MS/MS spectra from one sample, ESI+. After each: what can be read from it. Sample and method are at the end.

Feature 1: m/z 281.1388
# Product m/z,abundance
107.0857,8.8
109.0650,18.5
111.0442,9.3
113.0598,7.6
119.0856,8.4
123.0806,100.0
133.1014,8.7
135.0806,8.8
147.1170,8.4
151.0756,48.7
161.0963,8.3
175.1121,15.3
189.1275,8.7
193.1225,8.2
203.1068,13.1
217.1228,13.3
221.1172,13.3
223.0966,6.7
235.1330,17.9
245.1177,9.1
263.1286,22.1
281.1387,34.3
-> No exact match. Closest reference: 1,2-Dihydro-alpha-santonin, CC1=C2C3OC(=O)C(C)C3CCC2(C)CCC1=O ([M+H]+ 249.1485), shifted by +31.9898 (+O2). That gives C15H20O5 ([M+H]+). Treat the relationship as a lead only. Retention time: 6.2 min.
Peak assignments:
m/z 107.0857 C8H11+
m/z 109.0650 C7H9O+
m/z 113.0598 C6H9O2+
m/z 119.0856 C9H11+
m/z 133.1014 C10H13+
m/z 135.0806 C9H11O+
m/z 147.1170 C11H15+
m/z 151.0756 C9H11O2+
m/z 161.0963 C11H13O+
m/z 175.1121 C12H15O+
m/z 189.1275 C13H17O+ loss of C2H4O4
m/z 193.1225 C12H17O2+ loss of C3H4O3
m/z 217.1228 C14H17O2+ loss of CH2O2 + H2O
m/z 221.1172 C13H17O3+ loss of C2H4O2
m/z 235.1330 C14H19O3+ loss of CH2O2
m/z 263.1286 C15H19O4+ loss of H2O
m/z 281.1387 precursor

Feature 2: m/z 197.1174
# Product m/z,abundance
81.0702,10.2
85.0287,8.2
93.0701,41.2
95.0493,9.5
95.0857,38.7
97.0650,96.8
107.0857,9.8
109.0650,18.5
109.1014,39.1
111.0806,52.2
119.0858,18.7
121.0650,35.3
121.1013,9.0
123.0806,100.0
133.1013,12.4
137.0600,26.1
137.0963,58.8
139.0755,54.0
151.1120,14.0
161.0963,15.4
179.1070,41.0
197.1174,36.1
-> Ion formula C11H17O3+; adduct and structure open. (p = 0.99). Retention time: 6.2 min.
Peak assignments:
m/z 81.0702 C6H9+
m/z 85.0287 C4H5O2+
m/z 93.0701 C7H9+
m/z 95.0493 C6H7O+
m/z 95.0857 C7H11+
m/z 97.0650 C6H9O+
m/z 107.0857 C8H11+ loss of C3H6O3
m/z 109.0650 C7H9O+ loss of C4H8O2
m/z 109.1014 C8H13+ loss of C3H4O3
m/z 111.0806 C7H11O+ loss of C4H6O2
m/z 119.0858 C9H11+ loss of C2H6O3
m/z 121.0650 C8H9O+ loss of C3H8O2
m/z 133.1013 C10H13+ loss of CH2O2 + H2O
m/z 137.0600 C8H9O2+ loss of C3H8O
m/z 137.0963 C9H13O+ loss of C2H4O2
m/z 139.0755 C8H11O2+ loss of C3H6O
m/z 151.1120 C10H15O+ loss of CH2O2
m/z 161.0963 C11H13O+ loss of 2 H2O
m/z 179.1070 C11H15O2+ loss of H2O
m/z 197.1174 precursor

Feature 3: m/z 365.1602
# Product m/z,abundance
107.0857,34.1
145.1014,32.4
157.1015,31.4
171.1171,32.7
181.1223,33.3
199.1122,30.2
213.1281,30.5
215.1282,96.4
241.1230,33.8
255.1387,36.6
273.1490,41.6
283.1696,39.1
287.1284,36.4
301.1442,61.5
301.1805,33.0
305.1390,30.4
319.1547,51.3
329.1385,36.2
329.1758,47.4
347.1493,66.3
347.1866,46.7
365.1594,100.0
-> Likely formula C19H24O7 ([M+H]+, ion C19H25O7+). (p = 0.86). Retention time: 6.2 min.
Peak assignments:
m/z 107.0857 C8H11+
m/z 145.1014 C11H13+
m/z 157.1015 C12H13+
m/z 171.1171 C13H15+
m/z 181.1223 C11H17O2+
m/z 199.1122 C14H15O+
m/z 213.1281 C15H17O+
m/z 215.1282 C11H19O4+
m/z 241.1230 C16H17O2+
m/z 255.1387 C17H19O2+
m/z 273.1490 C17H21O3+ loss of C2H4O4
m/z 287.1284 C17H19O4+ loss of C2H6O3
m/z 301.1442 C18H21O4+ loss of CH2O2 + H2O
m/z 305.1390 C17H21O5+ loss of C2H4O2
m/z 319.1547 C18H23O5+ loss of CH2O2
m/z 329.1385 C19H21O5+ loss of 2 H2O
m/z 347.1493 C19H23O6+ loss of H2O
m/z 365.1594 precursor

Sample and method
Source given for the study: environmental samples
MS platform: Q Exactive
This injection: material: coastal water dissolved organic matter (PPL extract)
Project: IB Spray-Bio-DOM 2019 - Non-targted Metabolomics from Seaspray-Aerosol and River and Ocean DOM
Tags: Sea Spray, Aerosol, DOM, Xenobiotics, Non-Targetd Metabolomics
